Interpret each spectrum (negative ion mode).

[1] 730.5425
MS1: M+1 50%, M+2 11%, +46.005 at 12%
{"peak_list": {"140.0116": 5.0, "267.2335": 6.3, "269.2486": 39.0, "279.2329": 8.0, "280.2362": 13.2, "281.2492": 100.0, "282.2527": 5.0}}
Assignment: Level 3: PE 17:0_18:1 | C40H78NO8P | [M-H]-. tR 11.9 min. Collision energy 30.
Peaks:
  140.0116 = C2H7NO4P-
  267.2335 = C17H31O2-
  269.2486 = C17H33O2-
  279.2329 = C18H31O2-
  281.2492 = C18H33O2-

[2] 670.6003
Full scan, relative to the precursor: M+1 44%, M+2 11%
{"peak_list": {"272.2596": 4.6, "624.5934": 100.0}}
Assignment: The ion is C40H80NO6-. tR 12.9 min. Collision energy 30.
Peaks:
  272.2596 = C16H34NO2-
  624.5934 = C39H78NO4-

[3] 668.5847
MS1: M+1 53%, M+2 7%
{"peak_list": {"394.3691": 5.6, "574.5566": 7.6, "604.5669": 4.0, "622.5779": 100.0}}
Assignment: The ion is C40H78NO6-. Likely class: Fatty Acyls. tR 12.7 min. Collision energy 30.
Peaks:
  394.3691 = C25H48NO2-
  574.5566 = C38H72NO2-
  604.5669 = C39H74NO3-
  622.5779 = C39H76NO4-

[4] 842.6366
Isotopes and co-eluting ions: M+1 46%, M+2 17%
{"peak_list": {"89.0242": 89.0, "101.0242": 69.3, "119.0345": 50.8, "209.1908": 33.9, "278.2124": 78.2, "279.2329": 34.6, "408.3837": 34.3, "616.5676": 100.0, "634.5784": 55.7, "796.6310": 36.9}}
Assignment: The ion is C47H88NO11-. tR 12.3 min. Collision energy 30.
Peaks:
  89.0242 = C3H5O3-
  101.0242 = C4H5O3-
  119.0345 = C4H7O4-
  209.1908 = C14H25O-
  278.2124 = C17H28NO2-
  279.2329 = C18H31O2-
  408.3837 = C26H50NO2-
  616.5676 = C40H74NO3-
  634.5784 = C40H76NO4-
  796.6310 = C46H86NO9-

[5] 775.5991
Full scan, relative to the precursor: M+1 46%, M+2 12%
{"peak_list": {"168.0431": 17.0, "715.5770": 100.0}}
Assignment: Lipid SM 36:1;O2 (C41H83N2O6P, [M+HCOO]-); chains and positions are not fixed. tR 11.9 min. Collision energy 30.
Peaks:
  168.0431 = C4H11NO4P-
  715.5770 = C40H80N2O6P-

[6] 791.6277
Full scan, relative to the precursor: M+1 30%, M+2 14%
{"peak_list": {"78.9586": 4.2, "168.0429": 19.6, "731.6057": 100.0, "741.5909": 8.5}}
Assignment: sphingomyelin; SM 37:0;O2; C42H87N2O6P; [M+HCOO]-. tR 12.6 min. Collision energy 30.
Peaks:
  78.9586 = O3P-
  168.0429 = C4H11NO4P-
  731.6057 = C41H84N2O6P-
  741.5909 = C42H82N2O6P-

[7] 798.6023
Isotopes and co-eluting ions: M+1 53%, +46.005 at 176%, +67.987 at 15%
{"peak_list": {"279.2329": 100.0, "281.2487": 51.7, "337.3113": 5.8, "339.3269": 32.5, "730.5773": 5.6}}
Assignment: Lipid: PE 18:2_22:0 (C45H86NO8P, [M-H]-). tR 12.8 min. Collision energy 30.
Peaks:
  279.2329 = C18H31O2-
  281.2487 = C18H33O2-
  337.3113 = C22H41O2-
  339.3269 = C22H43O2-
  730.5773 = C41H81NO7P-

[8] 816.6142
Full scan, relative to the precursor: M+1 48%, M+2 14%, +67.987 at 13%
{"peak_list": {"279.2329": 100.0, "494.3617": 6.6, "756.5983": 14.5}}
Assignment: C45H87NO9P-; most likely C44H86NO7P as [M+HCOO]-. No structure assigned. Likely class: Glycerophospholipids. tR 12.7 min. Collision energy 30.
Peaks:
  279.2329 = C18H31O2-
  494.3617 = C25H53NO6P-

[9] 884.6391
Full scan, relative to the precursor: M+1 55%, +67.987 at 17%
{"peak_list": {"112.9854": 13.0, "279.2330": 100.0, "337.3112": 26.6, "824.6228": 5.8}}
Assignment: PC 18:2_22:1, C48H90NO8P, [M+HCOO]-; phosphatidylcholine by its class-specific fragments. tR 12.9 min. Collision energy 30.
Peaks:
  279.2330 = C18H31O2-
  337.3112 = C22H41O2-

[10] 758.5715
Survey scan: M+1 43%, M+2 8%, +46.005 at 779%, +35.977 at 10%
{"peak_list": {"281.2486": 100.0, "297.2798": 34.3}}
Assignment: phosphatidylethanolamine; PE 18:1_19:0; C42H82NO8P; [M-H]-. tR 12.4 min. Collision energy 30.
Peaks:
  281.2486 = C18H33O2-
  297.2798 = C19H37O2-

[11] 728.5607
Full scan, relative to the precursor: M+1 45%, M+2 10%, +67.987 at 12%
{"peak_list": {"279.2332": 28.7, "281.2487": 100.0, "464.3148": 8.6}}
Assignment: The ion is C41H79NO7P-. Likely class: Glycerophospholipids. tR 12.4 min. Collision energy 30.
Peaks:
  279.2332 = C18H31O2-
  281.2487 = C18H33O2-
  464.3148 = C23H47NO6P-

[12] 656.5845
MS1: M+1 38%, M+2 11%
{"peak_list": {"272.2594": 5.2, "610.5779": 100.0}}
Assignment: The ion is C39H78NO6-. Likely class: Sphingolipids. tR 12.7 min. Collision energy 30.
Peaks:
  272.2594 = C16H34NO2-
  610.5779 = C38H76NO4-

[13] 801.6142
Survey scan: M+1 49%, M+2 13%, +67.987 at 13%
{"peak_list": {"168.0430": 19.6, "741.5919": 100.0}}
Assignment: C44H86N2O8P-; most likely C43H85N2O6P as [M+HCOO]-. No structure assigned. Likely class: Sphingolipids. tR 12.5 min. Collision energy 30.
Peaks:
  168.0430 = C4H11NO4P-
  741.5919 = C42H82N2O6P-

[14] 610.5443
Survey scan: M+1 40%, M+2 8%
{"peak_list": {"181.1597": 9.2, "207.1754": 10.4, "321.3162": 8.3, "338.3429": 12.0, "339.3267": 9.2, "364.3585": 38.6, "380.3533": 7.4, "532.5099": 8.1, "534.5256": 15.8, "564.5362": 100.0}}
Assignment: The ion is C37H72NO5-. Likely class: Sphingolipids. tR 12.3 min. Collision energy 30.
Peaks:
  181.1597 = C12H21O-
  207.1754 = C14H23O-
  321.3162 = C22H41O-
  338.3429 = C22H44NO-
  339.3267 = C22H43O2-
  364.3585 = C24H46NO-
  380.3533 = C24H46NO2-
  532.5099 = C35H66NO2-
  534.5256 = C35H68NO2-
  564.5362 = C36H70NO3-

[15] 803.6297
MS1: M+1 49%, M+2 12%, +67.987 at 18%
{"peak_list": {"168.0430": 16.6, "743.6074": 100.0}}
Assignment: Lipid SM 38:1;O2 (C43H87N2O6P, [M+HCOO]-); chains and positions are not fixed. tR 12.8 min. Collision energy 30.
Peaks:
  168.0430 = C4H11NO4P-
  743.6074 = C42H84N2O6P-

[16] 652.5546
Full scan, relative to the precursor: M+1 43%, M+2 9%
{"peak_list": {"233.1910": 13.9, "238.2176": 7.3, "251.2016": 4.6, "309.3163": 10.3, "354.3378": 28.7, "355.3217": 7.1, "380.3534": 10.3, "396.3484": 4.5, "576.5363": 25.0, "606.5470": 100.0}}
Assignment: The ion is C39H74NO6-. tR 12.1 min. Collision energy 30.
Peaks:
  233.1910 = C16H25O-
  238.2176 = C15H28NO-
  251.2016 = C16H27O2-
  309.3163 = C21H41O-
  354.3378 = C22H44NO2-
  355.3217 = C22H43O3-
  380.3534 = C24H46NO2-
  396.3484 = C24H46NO3-
  576.5363 = C37H70NO3-
  606.5470 = C38H72NO4-

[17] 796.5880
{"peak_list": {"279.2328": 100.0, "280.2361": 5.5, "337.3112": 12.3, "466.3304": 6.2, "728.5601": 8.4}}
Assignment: C45H83NO8P-; most likely C45H84NO8P as [M-H]-. No structure assigned. Likely class: Glycerophospholipids. tR 12.3 min. Collision energy 30.
Peaks:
  279.2328 = C18H31O2-
  337.3112 = C22H41O2-
  466.3304 = C23H49NO6P-
  728.5601 = C41H79NO7P-

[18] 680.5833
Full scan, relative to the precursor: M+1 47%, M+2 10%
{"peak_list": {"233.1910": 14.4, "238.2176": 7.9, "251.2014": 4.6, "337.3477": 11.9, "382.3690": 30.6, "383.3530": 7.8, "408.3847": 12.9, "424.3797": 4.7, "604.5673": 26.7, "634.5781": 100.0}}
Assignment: The ion is C41H78NO6-. Likely class: Fatty Acyls. tR 12.6 min. Collision energy 30.
Peaks:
  233.1910 = C16H25O-
  238.2176 = C15H28NO-
  251.2014 = C16H27O2-
  337.3477 = C23H45O-
  382.3690 = C24H48NO2-
  383.3530 = C24H47O3-
  408.3847 = C26H50NO2-
  424.3797 = C26H50NO3-
  604.5673 = C39H74NO3-
  634.5781 = C40H76NO4-

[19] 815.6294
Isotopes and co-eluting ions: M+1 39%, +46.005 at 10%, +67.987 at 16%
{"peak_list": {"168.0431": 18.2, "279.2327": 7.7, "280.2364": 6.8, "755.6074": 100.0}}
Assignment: Level 3: SM 39:2;O2 | C44H87N2O6P | [M+HCOO]-. tR 12.8 min. Collision energy 30.
Peaks:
  168.0431 = C4H11NO4P-
  279.2327 = C18H31O2-
  755.6074 = C43H84N2O6P-

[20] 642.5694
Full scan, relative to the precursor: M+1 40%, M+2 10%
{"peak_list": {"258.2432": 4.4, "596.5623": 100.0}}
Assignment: The ion is C38H76NO6-. Likely class: Sphingolipids. tR 12.4 min. Collision energy 30.
Peaks:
  258.2432 = C15H32NO2-
  596.5623 = C37H74NO4-

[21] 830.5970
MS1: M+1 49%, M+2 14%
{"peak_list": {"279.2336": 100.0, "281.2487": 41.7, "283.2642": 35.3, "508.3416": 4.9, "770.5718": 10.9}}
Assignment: Lipid: PC 36:2 (C44H84NO8P, [M+HCOO]-). tR 12.0 min. Collision energy 30.
Peaks:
  279.2336 = C18H31O2-
  281.2487 = C18H33O2-
  283.2642 = C18H35O2-
  508.3416 = C25H51NO7P-
  770.5718 = C43H81NO8P-

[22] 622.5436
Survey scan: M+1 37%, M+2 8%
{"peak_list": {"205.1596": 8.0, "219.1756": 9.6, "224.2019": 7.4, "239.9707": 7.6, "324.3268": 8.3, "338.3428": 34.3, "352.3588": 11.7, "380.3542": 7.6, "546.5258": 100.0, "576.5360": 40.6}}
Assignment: The ion is C38H72NO5-. tR 12.2 min. Collision energy 30.
Peaks:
  205.1596 = C14H21O-
  219.1756 = C15H23O-
  224.2019 = C14H26NO-
  324.3268 = C21H42NO-
  338.3428 = C22H44NO-
  352.3588 = C23H46NO-
  380.3542 = C24H46NO2-
  546.5258 = C36H68NO2-
  576.5360 = C37H70NO3-

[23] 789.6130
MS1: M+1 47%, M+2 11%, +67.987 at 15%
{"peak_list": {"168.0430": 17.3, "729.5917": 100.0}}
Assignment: SM 37:1;O2, C42H85N2O6P, [M+HCOO]-; sphingomyelin by its class-specific fragments. tR 12.4 min. Collision energy 30.
Peaks:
  168.0430 = C4H11NO4P-
  729.5917 = C41H82N2O6P-

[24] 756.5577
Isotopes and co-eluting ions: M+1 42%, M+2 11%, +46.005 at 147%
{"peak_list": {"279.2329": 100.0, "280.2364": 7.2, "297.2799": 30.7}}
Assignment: phosphatidylethanolamine; PE 18:2_19:0; C42H80NO8P; [M-H]-. Chain lengths come from the fragments; sn-positions and double-bond positions are open. tR 12.0 min. Collision energy 30.
Peaks:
  279.2329 = C18H31O2-
  297.2799 = C19H37O2-

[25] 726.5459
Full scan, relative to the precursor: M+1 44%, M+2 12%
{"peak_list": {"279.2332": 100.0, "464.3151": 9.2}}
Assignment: C41H77NO7P-; most likely C41H78NO7P as [M-H]-. No structure assigned. Likely class: Glycerophospholipids. tR 11.9 min. Collision energy 30.
Peaks:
  279.2332 = C18H31O2-
  464.3151 = C23H47NO6P-

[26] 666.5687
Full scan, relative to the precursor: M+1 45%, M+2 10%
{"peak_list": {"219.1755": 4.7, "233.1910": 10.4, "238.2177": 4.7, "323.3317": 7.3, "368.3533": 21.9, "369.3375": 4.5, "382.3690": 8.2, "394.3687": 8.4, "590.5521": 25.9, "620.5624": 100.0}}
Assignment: The ion is C40H76NO6-. Likely class: Fatty Acyls. tR 12.4 min. Collision energy 30.
Peaks:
  219.1755 = C15H23O-
  233.1910 = C16H25O-
  238.2177 = C15H28NO-
  323.3317 = C22H43O-
  368.3533 = C23H46NO2-
  369.3375 = C23H45O3-
  382.3690 = C24H48NO2-
  394.3687 = C25H48NO2-
  590.5521 = C38H72NO3-
  620.5624 = C39H74NO4-

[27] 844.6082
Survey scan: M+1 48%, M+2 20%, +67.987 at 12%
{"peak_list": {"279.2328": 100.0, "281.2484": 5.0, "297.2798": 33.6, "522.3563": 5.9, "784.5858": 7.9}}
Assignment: phosphatidylcholine; PC 18:2_19:0; C45H86NO8P; [M+HCOO]-. Double-bond positions are not determined. tR 12.5 min. Collision energy 30.
Peaks:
  279.2328 = C18H31O2-
  281.2484 = C18H33O2-
  297.2798 = C19H37O2-
  522.3563 = C26H53NO7P-
  784.5858 = C44H83NO8P-

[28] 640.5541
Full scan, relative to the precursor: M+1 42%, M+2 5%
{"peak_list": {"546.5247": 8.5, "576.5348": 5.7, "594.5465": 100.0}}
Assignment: The ion is C38H74NO6-. tR 12.3 min. Collision energy 30.
Peaks:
  546.5247 = C36H68NO2-
  576.5348 = C37H70NO3-
  594.5465 = C37H72NO4-

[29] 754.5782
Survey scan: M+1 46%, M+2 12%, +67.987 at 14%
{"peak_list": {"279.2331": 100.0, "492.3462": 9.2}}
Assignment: The ion is C43H81NO7P-. Likely class: Glycerophospholipids. tR 12.5 min. Collision energy 30.
Peaks:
  279.2331 = C18H31O2-
  492.3462 = C25H51NO6P-

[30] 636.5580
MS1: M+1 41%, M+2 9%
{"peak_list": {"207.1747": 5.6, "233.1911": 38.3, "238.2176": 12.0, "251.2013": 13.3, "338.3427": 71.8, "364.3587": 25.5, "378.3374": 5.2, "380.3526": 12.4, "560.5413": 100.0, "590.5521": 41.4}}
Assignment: The ion is C39H74NO5-. Likely class: Fatty Acyls. tR 12.4 min. Collision energy 30.
Peaks:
  207.1747 = C14H23O-
  233.1911 = C16H25O-
  238.2176 = C15H28NO-
  251.2013 = C16H27O2-
  338.3427 = C22H44NO-
  364.3587 = C24H46NO-
  378.3374 = C24H44NO2-
  380.3526 = C24H46NO2-
  560.5413 = C37H70NO2-
  590.5521 = C38H72NO3-

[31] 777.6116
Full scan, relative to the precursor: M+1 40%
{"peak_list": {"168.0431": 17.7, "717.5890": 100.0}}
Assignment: sphingomyelin; SM 36:0;O2; C41H85N2O6P; [M+HCOO]-. Sum composition; the individual chains are not resolved. tR 12.2 min. Collision energy 30.
Peaks:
  168.0431 = C4H11NO4P-
  717.5890 = C40H82N2O6P-

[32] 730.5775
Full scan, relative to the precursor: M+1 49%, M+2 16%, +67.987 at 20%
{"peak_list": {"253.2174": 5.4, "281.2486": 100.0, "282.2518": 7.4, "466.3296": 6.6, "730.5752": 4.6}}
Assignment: C41H81NO7P-; most likely C41H82NO7P as [M-H]-. No structure assigned. Likely class: Glycerophospholipids. tR 12.9 min. Collision energy 30.
Peaks:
  253.2174 = C16H29O2-
  281.2486 = C18H33O2-
  466.3296 = C23H49NO6P-
  730.5752 = C41H81NO7P- precursor

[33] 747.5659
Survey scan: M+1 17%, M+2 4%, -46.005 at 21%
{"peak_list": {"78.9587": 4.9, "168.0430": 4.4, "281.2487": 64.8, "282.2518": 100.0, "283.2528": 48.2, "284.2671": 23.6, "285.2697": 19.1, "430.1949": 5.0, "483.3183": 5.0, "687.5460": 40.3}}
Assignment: SM 34:1;O2, C39H79N2O6P, [M+HCOO]-; sphingomyelin by its class-specific fragments. tR 12.1 min. Collision energy 30.
Peaks:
  78.9587 = O3P-
  168.0430 = C4H11NO4P-
  281.2487 = C18H33O2-
  483.3183 = C22H48N2O7P-
  687.5460 = C38H76N2O6P-

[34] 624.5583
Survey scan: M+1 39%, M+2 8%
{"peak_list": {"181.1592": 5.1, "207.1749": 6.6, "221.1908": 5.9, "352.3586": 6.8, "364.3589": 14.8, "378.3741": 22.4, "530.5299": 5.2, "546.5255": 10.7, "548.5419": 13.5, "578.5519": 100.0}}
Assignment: The ion is C38H74NO5-. Likely class: Sphingolipids. tR 12.5 min. Collision energy 30.
Peaks:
  181.1592 = C12H21O-
  207.1749 = C14H23O-
  221.1908 = C15H25O-
  352.3586 = C23H46NO-
  364.3589 = C24H46NO-
  378.3741 = C25H48NO-
  530.5299 = C36H68NO-
  546.5255 = C36H68NO2-
  548.5419 = C36H70NO2-
  578.5519 = C37H72NO3-

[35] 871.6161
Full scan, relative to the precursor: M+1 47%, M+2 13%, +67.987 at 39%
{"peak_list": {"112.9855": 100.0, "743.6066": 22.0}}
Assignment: The ion is C45H89N2NaO10P-. This ion alone may not settle the call. tR 12.9 min. Collision energy 30.
Peaks:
  112.9855 = C2H2NaO4-

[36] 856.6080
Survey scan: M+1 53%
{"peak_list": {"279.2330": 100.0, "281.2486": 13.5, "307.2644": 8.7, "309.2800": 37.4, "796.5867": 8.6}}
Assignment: Head-group and chain ions give phosphatidylcholine: PC 18:2_20:1, C46H86NO8P, [M+HCOO]-. tR 11.9 min. Collision energy 30.
Peaks:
  279.2330 = C18H31O2-
  281.2486 = C18H33O2-
  307.2644 = C20H35O2-
  309.2800 = C20H37O2-
  796.5867 = C45H83NO8P-

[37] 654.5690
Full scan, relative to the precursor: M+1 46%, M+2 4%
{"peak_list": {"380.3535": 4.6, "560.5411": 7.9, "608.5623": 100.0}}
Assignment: The ion is C39H76NO6-. tR 12.5 min. Collision energy 30.
Peaks:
  380.3535 = C24H46NO2-
  560.5411 = C37H70NO2-
  608.5623 = C38H74NO4-

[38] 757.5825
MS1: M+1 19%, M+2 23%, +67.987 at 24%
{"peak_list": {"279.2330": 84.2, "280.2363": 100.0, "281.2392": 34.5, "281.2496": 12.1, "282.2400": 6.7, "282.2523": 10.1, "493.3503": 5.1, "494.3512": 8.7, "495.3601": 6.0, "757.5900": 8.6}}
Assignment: Unknown. tR 12.5 min. Collision energy 30.

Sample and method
Species: Helicoverpa armigera
Mass spectrometer: Thermo Fusion Tribrid Orbitrap
Sample metadata: time: late response (48 h); treatment: artificial diet with rCanPI-7 protease inhibitor; material: whole larvae; method: negative mode; medium: artificial diet; chromatography: Reversed phase; ACQUITY UPLC HSS T3 (100 x 2.1mm,1.8um)
Title: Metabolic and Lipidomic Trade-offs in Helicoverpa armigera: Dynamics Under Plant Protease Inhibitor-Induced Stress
